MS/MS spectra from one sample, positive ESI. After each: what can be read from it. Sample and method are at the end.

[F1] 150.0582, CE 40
<56.0497, 979> "C3H6N+ loss of C2H6O2S"
<61.0106, 418> "C2H5S+ loss of C3H7NO2"
<74.0603, 173> "C3H8NO+ loss of C2H4OS"
<101.9033, 179>
<102.0550, 271> "C4H8NO2+ loss of CH4S"
<104.0526, 1000> "C4H10NS+ loss of CH2O2"
<111.8754, 201>
<133.0315, 514> "C5H9O2S+ loss of NH3"
ID: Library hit: Methionine; C5H11NO2S; [M+H]+; CSCCC(N)C(=O)O. RT = 658 s

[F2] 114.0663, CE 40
<54.0397, 12>
<79.0542, 18>
<86.0714, 116> "C3H8N3+ loss of CO"
<114.0662, 1000> "precursor"
ID: C4H8N3O+; most likely C4H7N3O as [M+H]+. No structure assigned. RT = 651 s.
Candidates for C4H7N3O [M+H]+, with the chance of each: Creatinine, CN1CC(=O)NC1=N 0.11; not listed 0.89

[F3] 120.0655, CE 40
<56.0498, 524> "C3H6N+ loss of CH2O2 + H2O"
<57.0338, 85> "C3H5O+ loss of CH5NO2"
<74.0600, 1000> "C3H8NO+ loss of CH2O2"
<78.9556, 130>
<79.9819, 91>
<91.0436, 88>
<102.0547, 173> "C4H8NO2+ loss of H2O"
ID: C4H10NO3+; most likely C4H9NO3 as [M+H]+. No structure assigned. RT = 656 s.
Candidates for C4H9NO3 [M+H]+, with the chance of each: threonine, CC(O)C(N)C(=O)O 0.16; not listed 0.84

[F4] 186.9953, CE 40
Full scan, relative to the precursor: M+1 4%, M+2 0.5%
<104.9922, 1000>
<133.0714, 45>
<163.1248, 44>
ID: Unknown. RT = 639 s

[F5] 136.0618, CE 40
<69.8793, 9>
<90.8687, 9>
<94.0401, 12> "C4H4N3+ loss of CH2N2"
<112.9762, 9>
<119.0349, 17> "C5H3N4+ loss of NH3"
<136.0618, 1000> "precursor"
ID: Ion formula C5H6N5+; adduct and structure open. RT = 658 s

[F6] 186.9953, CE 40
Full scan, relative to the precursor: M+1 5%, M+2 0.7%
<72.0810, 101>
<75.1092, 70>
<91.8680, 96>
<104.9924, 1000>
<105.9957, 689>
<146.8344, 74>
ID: No confident match or formula. RT = 651 s

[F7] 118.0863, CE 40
<55.0546, 95> "C4H7+ loss of CH5NO2"
<72.0808, 1000> "C4H10N+ loss of CH2O2"
ID: Ion formula C5H12NO2+; adduct and structure open. RT = 651 s

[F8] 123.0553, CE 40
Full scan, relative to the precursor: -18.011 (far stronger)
<53.0608, 10>
<78.9557, 16>
<80.0495, 83> "C5H6N+ loss of HNCO"
<82.0262, 55>
<96.0445, 25> "C5H6NO+ loss of HCN"
<102.0768, 12>
<123.0552, 1000> "precursor"
ID: Ion formula C6H7N2O+; adduct and structure open. Likely class: Pyridines and derivatives. RT = 646 s

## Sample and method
Species: Homo sapiens
Instrument: Thermo Q Exactive Plus Orbitrap
Sample metadata: clinical group: glioblastoma; material: peripheral blood myeloid cells; treatment: PBMC; chromatography: HILIC; Water''s Xbridge amide (100 x 3mm, 3.5 um)
Dataset: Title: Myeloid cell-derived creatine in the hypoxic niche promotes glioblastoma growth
